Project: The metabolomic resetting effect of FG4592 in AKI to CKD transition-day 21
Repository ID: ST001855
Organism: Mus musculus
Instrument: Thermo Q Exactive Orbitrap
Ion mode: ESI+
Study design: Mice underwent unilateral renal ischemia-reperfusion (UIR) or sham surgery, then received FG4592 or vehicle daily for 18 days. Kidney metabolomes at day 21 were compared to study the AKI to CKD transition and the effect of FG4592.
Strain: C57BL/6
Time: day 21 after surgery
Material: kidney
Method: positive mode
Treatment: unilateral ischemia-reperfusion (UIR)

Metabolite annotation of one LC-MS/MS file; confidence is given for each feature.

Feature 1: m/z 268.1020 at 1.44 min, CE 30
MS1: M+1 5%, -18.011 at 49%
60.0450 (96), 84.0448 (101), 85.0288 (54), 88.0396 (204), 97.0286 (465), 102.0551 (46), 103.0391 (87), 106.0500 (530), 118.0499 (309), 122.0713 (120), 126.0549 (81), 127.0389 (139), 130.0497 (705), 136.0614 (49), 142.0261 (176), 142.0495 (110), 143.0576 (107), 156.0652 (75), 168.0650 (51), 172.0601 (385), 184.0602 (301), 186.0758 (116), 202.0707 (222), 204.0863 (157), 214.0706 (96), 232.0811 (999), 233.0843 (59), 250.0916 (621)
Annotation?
C9H18NO8+; most likely C9H17NO8 as [M+H]+. No structure assigned. Estimated probability 0.99.
Fragment ions: 250.0916 C9H16NO7+ (loss of H2O); 232.0811 C9H14NO6+ (loss of 2 H2O); 214.0706 C9H12NO5+ (loss of 3 H2O); 204.0863 C8H14NO5+ (loss of CH2O2 + H2O); 202.0707 C8H12NO5+ (loss of CH6O3); 186.0758 C8H12NO4+ (loss of CH6O4); 184.0602 C8H10NO4+ (loss of CH8O4); 172.0601 C7H10NO4+ (loss of C2H8O4); 168.0650 C8H10NO3+; 156.0652 C7H10NO3+; 142.0495 C6H8NO3+; 142.0261 C6H6O4+•; 136.0614 C4H10NO4+; 130.0497 C5H8NO3+; 127.0389 C6H7O3+; 126.0549 C6H8NO2+; 118.0499 C4H8NO3+; 106.0500 C3H8NO3+; 103.0391 C4H7O3+; 102.0551 C4H8NO2+; 97.0286 C5H5O2+; 88.0396 C3H6NO2+; 85.0288 C4H5O2+; 84.0448 C4H6NO+; 60.0450 C2H6NO+
Candidates for C9H17NO8 [M+H]+, with the chance of each: 0.11 N-(1-Deoxy-1-fructosyl)serine, O=C(O)C(CO)NCC1(O)OC(CO)C(O)C1O; 0.89 not listed

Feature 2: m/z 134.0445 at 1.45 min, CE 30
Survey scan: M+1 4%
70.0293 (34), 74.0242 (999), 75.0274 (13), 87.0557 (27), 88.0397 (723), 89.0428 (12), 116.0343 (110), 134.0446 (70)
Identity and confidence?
The ion is C4H8NO4+. Class: Carboxylic acids and derivatives. Estimated probability 1.00.
Fragment ions: 134.0446 C4H8NO4+ precursor; 116.0343 C4H6NO3+ (loss of H2O); 88.0397 C3H6NO2+ (loss of CH2O2); 74.0242 C2H4NO2+ (loss of C2H4O2)

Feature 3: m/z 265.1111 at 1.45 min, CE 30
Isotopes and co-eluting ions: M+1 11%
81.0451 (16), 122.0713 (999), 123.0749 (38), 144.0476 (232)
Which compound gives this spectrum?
The ion is C12H17N4OS+. Class: Diazines. Estimated probability 1.00.
Fragment ions: 144.0476 C6H10NOS+; 122.0713 C6H8N3+

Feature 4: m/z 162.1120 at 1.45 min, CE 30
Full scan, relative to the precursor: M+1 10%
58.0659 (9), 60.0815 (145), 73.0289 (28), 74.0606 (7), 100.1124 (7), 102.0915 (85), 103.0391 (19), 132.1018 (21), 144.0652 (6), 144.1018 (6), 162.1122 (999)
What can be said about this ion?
The ion is C7H16NO3+. Estimated probability 1.00.
Fragment ions: 162.1122 C7H16NO3+ precursor; 132.1018 C6H14NO2+ (loss of CH2O); 103.0391 C4H7O3+ (loss of C3H9N); 102.0915 C5H12NO+ (loss of C2H4O2); 100.1124 C6H14N+ (loss of CH2O3); 74.0606 C3H8NO+ (loss of C4H8O2); 73.0289 C3H5O2+ (loss of C4H11NO); 60.0815 C3H10N+; 58.0659 C3H8N+

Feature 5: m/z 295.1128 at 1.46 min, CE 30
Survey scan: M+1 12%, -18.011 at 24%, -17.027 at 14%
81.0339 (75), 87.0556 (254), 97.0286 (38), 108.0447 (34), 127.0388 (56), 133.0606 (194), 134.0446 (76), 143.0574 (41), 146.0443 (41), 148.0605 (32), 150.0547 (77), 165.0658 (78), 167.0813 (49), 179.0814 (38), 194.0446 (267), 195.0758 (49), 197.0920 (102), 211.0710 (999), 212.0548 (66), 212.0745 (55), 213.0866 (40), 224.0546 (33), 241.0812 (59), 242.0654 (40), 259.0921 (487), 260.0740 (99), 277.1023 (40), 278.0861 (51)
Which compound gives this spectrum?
C10H19N2O8+; most likely C10H18N2O8 as [M+H]+. No structure assigned. Class: Carboxylic acids and derivatives. Estimated probability 0.97.
Fragment ions: 259.0921 C10H15N2O6+ (loss of 2 H2O); 241.0812 C10H13N2O5+ (loss of 3 H2O); 212.0548 C9H10NO5+ (loss of CH9NO3); 211.0710 C9H11N2O4+ (loss of CH8O4); 197.0920 C9H13N2O3+ (loss of CH6O5); 195.0758 C9H11N2O3+; 194.0446 C9H8NO4+; 167.0813 C8H11N2O2+; 165.0658 C8H9N2O2+; 150.0547 C8H8NO2+; 146.0443 C5H8NO4+; 134.0446 C4H8NO4+; 133.0606 C4H9N2O3+; 127.0388 C6H7O3+; 87.0556 C3H7N2O+; 81.0339 C5H5O+
Candidates for C10H18N2O8 [M+H]+, with the chance of each: 0.31 Fructose-asparagine, NC(=O)CC(NCC(=O)C(O)C(O)C(O)CO)C(=O)O; 0.04 NC(=O)CC(NCC1(O)OCC(O)C(O)C1O)C(=O)O; 0.04 NC(=O)CC(NC(C=O)C(O)C(O)C(O)CO)C(=O)O (in silico); 0.61 not listed

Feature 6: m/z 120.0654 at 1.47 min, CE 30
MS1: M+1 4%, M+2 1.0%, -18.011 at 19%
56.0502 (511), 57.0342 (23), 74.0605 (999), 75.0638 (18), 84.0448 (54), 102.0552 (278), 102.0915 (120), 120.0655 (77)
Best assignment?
The ion is C4H10NO3+. Class: Carboxylic acids and derivatives. Estimated probability 1.00.
Fragment ions: 120.0655 C4H10NO3+ precursor; 102.0552 C4H8NO2+ (loss of H2O); 84.0448 C4H6NO+ (loss of 2 H2O); 74.0605 C3H8NO+ (loss of CH2O2); 56.0502 C3H6N+ (loss of CH2O2 + H2O)

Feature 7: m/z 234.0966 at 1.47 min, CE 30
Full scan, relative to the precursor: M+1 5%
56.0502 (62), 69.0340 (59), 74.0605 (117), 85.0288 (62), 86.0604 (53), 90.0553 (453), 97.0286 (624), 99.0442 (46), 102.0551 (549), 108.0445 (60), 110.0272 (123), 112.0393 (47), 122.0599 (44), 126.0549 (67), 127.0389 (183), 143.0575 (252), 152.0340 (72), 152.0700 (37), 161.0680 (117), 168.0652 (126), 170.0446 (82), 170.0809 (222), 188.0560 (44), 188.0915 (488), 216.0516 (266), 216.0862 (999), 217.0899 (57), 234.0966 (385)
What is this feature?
The ion is C9H16NO6+. Class: Carboxylic acids and derivatives. Estimated probability 1.00.
Fragment ions: 234.0966 C9H16NO6+ precursor; 216.0862 C9H14NO5+ (loss of H2O); 188.0915 C8H14NO4+ (loss of CH2O2); 188.0560 C7H10NO5+ (loss of C2H6O); 170.0809 C8H12NO3+ (loss of CH2O2 + H2O); 170.0446 C7H8NO4+ (loss of C2H8O2); 168.0652 C8H10NO3+ (loss of CH6O3); 152.0340 C7H6NO3+ (loss of C2H10O3); 127.0389 C6H7O3+; 126.0549 C6H8NO2+; 122.0599 C7H8NO+; 112.0393 C5H6NO2+; 108.0445 C6H6NO+; 102.0551 C4H8NO2+; 99.0442 C5H7O2+; 97.0286 C5H5O2+; 90.0553 C3H8NO2+; 86.0604 C4H8NO+; 85.0288 C4H5O2+; 74.0605 C3H8NO+; 69.0340 C4H5O+; 56.0502 C3H6N+

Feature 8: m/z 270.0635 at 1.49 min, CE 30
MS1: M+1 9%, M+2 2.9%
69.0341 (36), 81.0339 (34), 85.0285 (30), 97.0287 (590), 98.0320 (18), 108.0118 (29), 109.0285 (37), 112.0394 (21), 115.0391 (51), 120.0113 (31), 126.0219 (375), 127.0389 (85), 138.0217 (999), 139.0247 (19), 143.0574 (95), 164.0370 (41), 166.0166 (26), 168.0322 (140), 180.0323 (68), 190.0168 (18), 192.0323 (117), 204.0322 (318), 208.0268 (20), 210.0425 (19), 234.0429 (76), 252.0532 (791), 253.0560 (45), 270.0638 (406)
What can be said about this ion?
The ion is C8H16NO7S+. Class: Organic sulfonic acids and derivatives. Estimated probability 1.00.
Fragment ions: 270.0638 C8H16NO7S+ precursor; 252.0532 C8H14NO6S+ (loss of H2O); 234.0429 C8H12NO5S+ (loss of 2 H2O); 204.0322 C7H10NO4S+ (loss of CH6O3); 192.0323 C6H10NO4S+ (loss of C2H6O3); 180.0323 C5H10NO4S+ (loss of C3H6O3); 168.0322 C4H10NO4S+; 164.0370 C5H10NO3S+; 138.0217 C3H8NO3S+; 127.0389 C6H7O3+; 126.0219 C2H8NO3S+; 115.0391 C5H7O3+; 97.0287 C5H5O2+

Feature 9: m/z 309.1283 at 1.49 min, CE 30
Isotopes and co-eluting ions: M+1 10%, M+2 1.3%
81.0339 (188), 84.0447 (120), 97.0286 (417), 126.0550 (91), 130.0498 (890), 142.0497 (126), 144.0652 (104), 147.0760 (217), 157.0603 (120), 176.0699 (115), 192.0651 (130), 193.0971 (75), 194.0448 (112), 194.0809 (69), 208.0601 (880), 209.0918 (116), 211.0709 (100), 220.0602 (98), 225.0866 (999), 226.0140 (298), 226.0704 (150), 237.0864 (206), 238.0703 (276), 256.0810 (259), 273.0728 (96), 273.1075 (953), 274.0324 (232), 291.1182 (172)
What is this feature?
C11H21N2O8+; most likely C11H20N2O8 as [M+H]+. No structure assigned. Class: Carboxylic acids and derivatives. Estimated probability 0.98.
Fragment ions: 291.1182 C11H19N2O7+ (loss of H2O); 273.1075 C11H17N2O6+ (loss of 2 H2O); 256.0810 C11H14NO6+ (loss of 2 H2O + NH3); 238.0703 C11H12NO5+ (loss of H9NO3); 237.0864 C11H13N2O4+ (loss of H8O4); 226.0704 C10H12NO5+ (loss of CH9NO3); 225.0866 C10H13N2O4+ (loss of CH8O4); 220.0602 C11H10NO4+ (loss of H11NO4); 211.0709 C9H11N2O4+ (loss of C2H10O4); 209.0918 C10H13N2O3+; 208.0601 C10H10NO4+; 194.0809 C10H12NO3+; 194.0448 C9H8NO4+; 193.0971 C10H13N2O2+; 192.0651 C10H10NO3+; 176.0699 C10H10NO2+; 157.0603 C6H9N2O3+; 147.0760 C5H11N2O3+; 144.0652 C6H10NO3+; 142.0497 C6H8NO3+; 130.0498 C5H8NO3+; 126.0550 C6H8NO2+; 97.0286 C5H5O2+; 84.0447 C4H6NO+; 81.0339 C5H5O+
Candidates for C11H20N2O8 [M+H]+, with the chance of each: 0.45 NC(=O)CCC(NCC(=O)C(O)C(O)C(O)CO)C(=O)O; 0.03 NC(=O)CCC(NC(C=O)C(O)C(O)C(O)CO)C(=O)O (in silico); 0.52 not listed

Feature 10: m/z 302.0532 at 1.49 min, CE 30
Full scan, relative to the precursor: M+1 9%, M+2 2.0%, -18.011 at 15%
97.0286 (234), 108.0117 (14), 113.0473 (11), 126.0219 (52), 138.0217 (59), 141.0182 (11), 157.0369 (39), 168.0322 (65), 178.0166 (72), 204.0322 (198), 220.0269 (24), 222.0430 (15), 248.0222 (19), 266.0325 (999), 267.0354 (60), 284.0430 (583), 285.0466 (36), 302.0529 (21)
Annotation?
C8H16NO9S+; most likely C8H15NO9S as [M+H]+. No structure assigned. Estimated probability 0.93.
Fragment ions: 302.0529 C8H16NO9S+ precursor; 284.0430 C8H14NO8S+ (loss of H2O); 266.0325 C8H12NO7S+ (loss of 2 H2O); 204.0322 C7H10NO4S+ (loss of CH6O5); 178.0166 C5H8NO4S+; 168.0322 C4H10NO4S+; 138.0217 C3H8NO3S+; 126.0219 C2H8NO3S+; 97.0286 C5H5O2+
Candidates for C8H15NO9S [M+H]+, with the chance of each: 0.11 O=C(NCCS(=O)(=O)O)C1OC(O)C(O)C(O)C1O (in silico); 0.89 not listed

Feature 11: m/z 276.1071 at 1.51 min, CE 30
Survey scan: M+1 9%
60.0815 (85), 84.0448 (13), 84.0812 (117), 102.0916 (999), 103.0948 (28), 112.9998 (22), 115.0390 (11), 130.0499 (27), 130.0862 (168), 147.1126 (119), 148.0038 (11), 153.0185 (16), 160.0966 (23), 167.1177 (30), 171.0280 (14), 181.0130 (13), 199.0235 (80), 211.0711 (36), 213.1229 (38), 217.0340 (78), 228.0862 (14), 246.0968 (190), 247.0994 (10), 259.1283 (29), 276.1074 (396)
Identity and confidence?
The ion is best explained as C11H18NO7+.
Fragment ions: 276.1074 C11H18NO7+ precursor; 246.0968 C10H16NO6+ (loss of CH2O); 217.0340 C8H9O7+ (loss of C3H9N); 199.0235 C8H7O6+ (loss of C3H11NO); 130.0862 C6H12NO2+; 102.0916 C5H12NO+; 84.0812 C5H10N+; 60.0815 C3H10N+

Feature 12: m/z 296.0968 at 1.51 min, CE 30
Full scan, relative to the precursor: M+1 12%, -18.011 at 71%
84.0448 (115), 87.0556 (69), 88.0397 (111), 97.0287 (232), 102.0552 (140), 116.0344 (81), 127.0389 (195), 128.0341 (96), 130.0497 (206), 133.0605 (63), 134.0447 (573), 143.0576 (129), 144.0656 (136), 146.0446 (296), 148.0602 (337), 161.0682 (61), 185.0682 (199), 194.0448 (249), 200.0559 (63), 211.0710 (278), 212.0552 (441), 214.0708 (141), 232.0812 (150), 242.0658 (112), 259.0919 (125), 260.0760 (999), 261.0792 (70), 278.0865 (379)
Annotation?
C10H18NO9+; most likely C10H17NO9 as [M+H]+. No structure assigned. Class: Carboxylic acids and derivatives. Estimated probability 1.00.
Fragment ions: 278.0865 C10H16NO8+ (loss of H2O); 260.0760 C10H14NO7+ (loss of 2 H2O); 242.0658 C10H12NO6+ (loss of 3 H2O); 232.0812 C9H14NO6+ (loss of CH2O2 + H2O); 214.0708 C9H12NO5+ (loss of CH6O4); 212.0552 C9H10NO5+ (loss of CH8O4); 200.0559 C8H10NO5+ (loss of C2H8O4); 194.0448 C9H8NO4+; 185.0682 C8H11NO4+•; 148.0602 C5H10NO4+; 146.0446 C5H8NO4+; 144.0656 C6H10NO3+; 134.0447 C4H8NO4+; 130.0497 C5H8NO3+; 128.0341 C5H6NO3+; 127.0389 C6H7O3+; 116.0344 C4H6NO3+; 102.0552 C4H8NO2+; 97.0287 C5H5O2+; 88.0397 C3H6NO2+; 84.0448 C4H6NO+

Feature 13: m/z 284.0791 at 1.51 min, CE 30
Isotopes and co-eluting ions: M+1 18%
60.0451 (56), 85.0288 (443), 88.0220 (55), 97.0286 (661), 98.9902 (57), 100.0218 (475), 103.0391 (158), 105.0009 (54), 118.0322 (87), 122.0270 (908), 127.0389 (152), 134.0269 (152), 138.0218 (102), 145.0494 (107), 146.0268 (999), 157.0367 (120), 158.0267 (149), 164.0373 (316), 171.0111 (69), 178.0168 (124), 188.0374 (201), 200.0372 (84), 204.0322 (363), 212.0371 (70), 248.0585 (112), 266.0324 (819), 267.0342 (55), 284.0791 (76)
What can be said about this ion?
C9H18NO7S+; most likely C9H17NO7S as [M+H]+. No structure assigned. Estimated probability 0.99.
Fragment ions: 284.0791 C9H18NO7S+ precursor; 248.0585 C9H14NO5S+ (loss of 2 H2O); 212.0371 C9H10NO3S+ (loss of H8O4); 204.0322 C7H10NO4S+ (loss of C2H8O3); 200.0372 C8H10NO3S+ (loss of CH8O4); 188.0374 C7H10NO3S+ (loss of C2H8O4); 178.0168 C5H8NO4S+; 171.0111 C7H7O3S+; 164.0373 C5H10NO3S+; 158.0267 C6H8NO2S+; 157.0367 C6H7NO4+•; 146.0268 C5H8NO2S+; 145.0494 C6H9O4+; 138.0218 C3H8NO3S+; 134.0269 C4H8NO2S+; 127.0389 C6H7O3+; 122.0270 C3H8NO2S+; 118.0322 C4H8NOS+; 105.0009 C3H5O2S+; 103.0391 C4H7O3+; 100.0218 C4H6NS+; 98.9902 C4H3OS+; 97.0286 C5H5O2+; 88.0220 C3H6NS+; 85.0288 C4H5O2+; 60.0451 C2H6NO+

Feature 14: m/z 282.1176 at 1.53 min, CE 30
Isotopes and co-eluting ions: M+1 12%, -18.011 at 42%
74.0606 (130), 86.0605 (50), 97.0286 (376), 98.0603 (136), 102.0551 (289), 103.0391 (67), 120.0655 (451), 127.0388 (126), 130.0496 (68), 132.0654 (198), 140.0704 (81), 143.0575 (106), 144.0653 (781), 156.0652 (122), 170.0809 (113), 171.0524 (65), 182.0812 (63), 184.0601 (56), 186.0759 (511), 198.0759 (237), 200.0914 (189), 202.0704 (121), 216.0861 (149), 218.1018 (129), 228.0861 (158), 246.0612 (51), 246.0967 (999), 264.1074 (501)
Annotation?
C10H20NO8+; most likely C10H19NO8 as [M+H]+. No structure assigned. Estimated probability 0.99.
Fragment ions: 264.1074 C10H18NO7+ (loss of H2O); 246.0967 C10H16NO6+ (loss of 2 H2O); 228.0861 C10H14NO5+ (loss of 3 H2O); 218.1018 C9H16NO5+ (loss of CH2O2 + H2O); 216.0861 C9H14NO5+ (loss of CH6O3); 202.0704 C8H12NO5+ (loss of C2H8O3); 200.0914 C9H14NO4+ (loss of CH6O4); 198.0759 C9H12NO4+ (loss of CH8O4); 186.0759 C8H12NO4+ (loss of C2H8O4); 184.0601 C8H10NO4+ (loss of C2H10O4); 182.0812 C9H12NO3+; 170.0809 C8H12NO3+; 156.0652 C7H10NO3+; 144.0653 C6H10NO3+; 140.0704 C7H10NO2+; 132.0654 C5H10NO3+; 130.0496 C5H8NO3+; 127.0388 C6H7O3+; 120.0655 C4H10NO3+; 103.0391 C4H7O3+; 102.0551 C4H8NO2+; 98.0603 C5H8NO+; 97.0286 C5H5O2+; 86.0605 C4H8NO+; 74.0606 C3H8NO+
Candidates for C10H19NO8 [M+H]+, with the chance of each: 0.09 CC(O)C(NCC1(O)OCC(O)C(O)C1O)C(=O)O; 0.06 CC(O)C(NCC(=O)C(O)C(O)C(O)CO)C(=O)O; 0.06 CC(O)C(NC(C=O)C(O)C(O)C(O)CO)C(=O)O (in silico); 0.04 N-(1-Deoxy-1-fructosyl)threonine, CC(O)C(NCC1(O)OC(CO)C(O)C1O)C(=O)O; 0.75 not listed

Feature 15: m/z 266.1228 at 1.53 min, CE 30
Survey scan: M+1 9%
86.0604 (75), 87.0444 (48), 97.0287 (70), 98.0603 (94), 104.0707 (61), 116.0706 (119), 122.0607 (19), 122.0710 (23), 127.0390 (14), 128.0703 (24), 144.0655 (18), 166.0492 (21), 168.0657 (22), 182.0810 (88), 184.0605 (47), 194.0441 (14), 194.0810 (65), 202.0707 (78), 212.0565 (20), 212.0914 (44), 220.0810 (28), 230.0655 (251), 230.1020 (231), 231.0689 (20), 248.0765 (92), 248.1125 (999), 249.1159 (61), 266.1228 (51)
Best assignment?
C10H20NO7+; most likely C10H19NO7 as [M+H]+. No structure assigned. Class: Carboxylic acids and derivatives. Estimated probability 0.96.
Fragment ions: 266.1228 C10H20NO7+ precursor; 248.1125 C10H18NO6+ (loss of H2O); 230.1020 C10H16NO5+ (loss of 2 H2O); 212.0914 C10H14NO4+ (loss of 3 H2O); 202.0707 C8H12NO5+ (loss of C2H8O2); 194.0810 C10H12NO3+ (loss of H8O4); 184.0605 C8H10NO4+ (loss of C2H10O3); 182.0810 C9H12NO3+ (loss of CH8O4); 116.0706 C5H10NO2+; 104.0707 C4H10NO2+; 98.0603 C5H8NO+; 97.0287 C5H5O2+; 87.0444 C4H7O2+; 86.0604 C4H8NO+
Candidates for C10H19NO7 [M+H]+, with the chance of each: 0.30 1-[(3-carboxypropyl)amino]-1-deoxy-fructofuranose, O=C(O)CCCNCC1(O)OC(CO)C(O)C1O; 0.09 O=C(O)CCCNCC1(O)OCC(O)C(O)C1O; 0.06 O=C(O)CCCNC1C(O)OC(CO)C(O)C1O; 0.04 O=C(O)CCCNCC(=O)C(O)C(O)C(O)CO; 0.03 O=C(O)CCCNCC1OC(O)(CO)C(O)C1O; 0.48 not listed

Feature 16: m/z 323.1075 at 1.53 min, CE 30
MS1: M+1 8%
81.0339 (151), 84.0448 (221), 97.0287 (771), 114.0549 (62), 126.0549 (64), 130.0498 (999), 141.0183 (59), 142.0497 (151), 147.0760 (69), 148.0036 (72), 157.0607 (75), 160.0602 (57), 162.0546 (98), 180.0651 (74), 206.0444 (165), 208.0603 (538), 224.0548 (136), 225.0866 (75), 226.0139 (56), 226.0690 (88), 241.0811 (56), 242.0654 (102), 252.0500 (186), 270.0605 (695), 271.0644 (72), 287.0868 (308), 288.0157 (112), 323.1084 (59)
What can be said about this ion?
C11H19N2O9+; most likely C11H18N2O9 as [M+H]+. No structure assigned. Class: Carboxylic acids and derivatives. Estimated probability 0.93.
Fragment ions: 323.1084 C11H19N2O9+ precursor; 287.0868 C11H15N2O7+ (loss of 2 H2O); 270.0605 C11H12NO7+ (loss of 2 H2O + NH3); 252.0500 C11H10NO6+ (loss of H9NO3); 242.0654 C10H12NO6+ (loss of CH7NO3); 225.0866 C10H13N2O4+ (loss of CH6O5); 224.0548 C10H10NO5+ (loss of CH9NO4); 208.0603 C10H10NO4+; 206.0444 C10H8NO4+; 180.0651 C9H10NO3+; 162.0546 C9H8NO2+; 160.0602 C6H10NO4+; 157.0607 C6H9N2O3+; 147.0760 C5H11N2O3+; 142.0497 C6H8NO3+; 141.0183 C6H5O4+; 130.0498 C5H8NO3+; 126.0549 C6H8NO2+; 114.0549 C5H8NO2+; 97.0287 C5H5O2+; 84.0448 C4H6NO+; 81.0339 C5H5O+

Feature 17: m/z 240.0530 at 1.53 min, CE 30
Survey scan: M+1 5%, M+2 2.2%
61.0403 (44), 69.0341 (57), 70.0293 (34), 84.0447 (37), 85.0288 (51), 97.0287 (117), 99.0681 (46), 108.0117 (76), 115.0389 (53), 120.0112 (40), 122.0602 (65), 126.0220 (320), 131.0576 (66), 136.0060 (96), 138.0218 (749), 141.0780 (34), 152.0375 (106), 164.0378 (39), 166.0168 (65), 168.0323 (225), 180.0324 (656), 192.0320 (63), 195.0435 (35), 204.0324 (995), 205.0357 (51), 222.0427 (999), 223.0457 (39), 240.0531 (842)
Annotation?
The ion is C7H14NO6S+. Estimated probability 0.97.
Fragment ions: 240.0531 C7H14NO6S+ precursor; 222.0427 C7H12NO5S+ (loss of H2O); 204.0324 C7H10NO4S+ (loss of 2 H2O); 192.0320 C6H10NO4S+ (loss of CH4O2); 180.0324 C5H10NO4S+ (loss of C2H4O2); 168.0323 C4H10NO4S+ (loss of C3H4O2); 166.0168 C4H8NO4S+ (loss of C3H6O2); 152.0375 C4H10NO3S+ (loss of C3H4O3); 138.0218 C3H8NO3S+; 136.0060 C3H6NO3S+; 126.0220 C2H8NO3S+; 122.0602 C7H8NO+; 120.0112 C3H6NO2S+; 115.0389 C5H7O3+; 108.0117 C2H6NO2S+; 97.0287 C5H5O2+; 85.0288 C4H5O2+; 69.0341 C4H5O+
Candidates for C7H15NO7S [M+H-H2O]+, with the chance of each: 0.22 O=CC(O)C(O)C(O)CNCCS(=O)(=O)O (in silico); 0.78 not listed

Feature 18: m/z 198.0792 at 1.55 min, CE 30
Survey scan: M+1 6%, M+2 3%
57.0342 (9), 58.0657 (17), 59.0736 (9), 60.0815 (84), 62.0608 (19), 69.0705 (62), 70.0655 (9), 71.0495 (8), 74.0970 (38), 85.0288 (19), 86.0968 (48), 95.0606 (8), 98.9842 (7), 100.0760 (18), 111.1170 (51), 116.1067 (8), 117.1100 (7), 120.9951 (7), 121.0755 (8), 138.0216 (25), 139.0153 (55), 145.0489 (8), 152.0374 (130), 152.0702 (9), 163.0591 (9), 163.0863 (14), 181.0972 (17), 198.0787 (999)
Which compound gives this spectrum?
The ion is best explained as C6H16NO4S+.
Fragment ions: 198.0787 C6H16NO4S+ precursor; 152.0374 C4H10NO3S+ (loss of C2H6O); 138.0216 C3H8NO3S+ (loss of C3H8O); 120.9951 C3H5O3S+ (loss of C3H11NO); 116.1067 C6H14NO+ (loss of H2O3S); 100.0760 C5H10NO+ (loss of CH6O3S); 86.0968 C5H12N+; 85.0288 C4H5O2+; 74.0970 C4H12N+; 71.0495 C4H7O+; 70.0655 C4H8N+; 69.0705 C5H9+; 62.0608 C2H8NO+; 60.0815 C3H10N+; 58.0657 C3H8N+; 57.0342 C3H5O+

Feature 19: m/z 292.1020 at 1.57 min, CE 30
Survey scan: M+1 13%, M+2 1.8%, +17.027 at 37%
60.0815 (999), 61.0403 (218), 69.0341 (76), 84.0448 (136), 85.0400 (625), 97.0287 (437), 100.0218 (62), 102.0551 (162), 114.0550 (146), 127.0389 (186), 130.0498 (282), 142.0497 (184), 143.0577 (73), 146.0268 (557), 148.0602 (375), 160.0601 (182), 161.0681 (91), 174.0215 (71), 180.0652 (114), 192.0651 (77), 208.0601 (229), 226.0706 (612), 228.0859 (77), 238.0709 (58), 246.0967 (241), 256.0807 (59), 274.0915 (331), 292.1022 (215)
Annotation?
The ion is C11H18NO8+. Estimated probability 1.00.
Fragment ions: 292.1022 C11H18NO8+ precursor; 274.0915 C11H16NO7+ (loss of H2O); 246.0967 C10H16NO6+ (loss of CH2O2); 238.0709 C11H12NO5+ (loss of 3 H2O); 226.0706 C10H12NO5+ (loss of CH6O3); 208.0601 C10H10NO4+ (loss of CH8O4); 192.0651 C10H10NO3+; 180.0652 C9H10NO3+; 160.0601 C6H10NO4+; 148.0602 C5H10NO4+; 142.0497 C6H8NO3+; 130.0498 C5H8NO3+; 127.0389 C6H7O3+; 114.0550 C5H8NO2+; 102.0551 C4H8NO2+; 97.0287 C5H5O2+; 84.0448 C4H6NO+; 69.0341 C4H5O+; 60.0815 C3H10N+

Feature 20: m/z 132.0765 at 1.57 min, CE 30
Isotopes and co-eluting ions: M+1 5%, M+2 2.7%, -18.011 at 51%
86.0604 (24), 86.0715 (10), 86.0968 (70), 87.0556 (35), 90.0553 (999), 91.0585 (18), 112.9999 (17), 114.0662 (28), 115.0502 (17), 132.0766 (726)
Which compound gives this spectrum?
The ion is C4H10N3O2+. Class: Carboxylic acids and derivatives. Estimated probability 1.00.
Fragment ions: 132.0766 C4H10N3O2+ precursor; 90.0553 C3H8NO2+ (loss of CH2N2)

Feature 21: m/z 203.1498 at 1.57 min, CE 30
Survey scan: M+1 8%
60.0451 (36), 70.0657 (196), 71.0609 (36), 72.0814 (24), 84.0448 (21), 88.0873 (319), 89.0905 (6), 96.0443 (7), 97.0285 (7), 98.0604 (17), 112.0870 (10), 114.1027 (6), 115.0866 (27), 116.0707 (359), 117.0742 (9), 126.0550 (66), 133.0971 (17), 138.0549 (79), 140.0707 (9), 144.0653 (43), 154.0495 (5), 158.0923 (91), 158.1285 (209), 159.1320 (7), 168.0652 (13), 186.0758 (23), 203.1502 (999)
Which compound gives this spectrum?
The ion is C8H19N4O2+. Class: Carboxylic acids and derivatives. Estimated probability 1.00.
Fragment ions: 203.1502 C8H19N4O2+ precursor; 158.1285 C7H16N3O+ (loss of CH3NO); 158.0923 C6H12N3O2+ (loss of C2H7N); 133.0971 C5H13N2O2+ (loss of C3H6N2); 116.0707 C5H10NO2+ (loss of C3H9N3); 115.0866 C5H11N2O+ (loss of C3H8N2O); 98.0604 C5H8NO+; 88.0873 C3H10N3+; 84.0448 C4H6NO+; 72.0814 C4H10N+; 71.0609 C3H7N2+; 70.0657 C4H8N+; 60.0451 C2H6NO+

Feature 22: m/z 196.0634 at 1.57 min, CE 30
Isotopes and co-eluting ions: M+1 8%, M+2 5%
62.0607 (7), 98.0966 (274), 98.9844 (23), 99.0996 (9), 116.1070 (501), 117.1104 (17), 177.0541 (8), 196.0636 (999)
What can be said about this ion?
C6H14NO4S+; most likely C6H13NO4S as [M+H]+. No structure assigned. Estimated probability 0.92.
Fragment ions: 196.0636 C6H14NO4S+ precursor; 116.1070 C6H14NO+ (loss of SO3); 98.0966 C6H12N+ (loss of H2O4S)
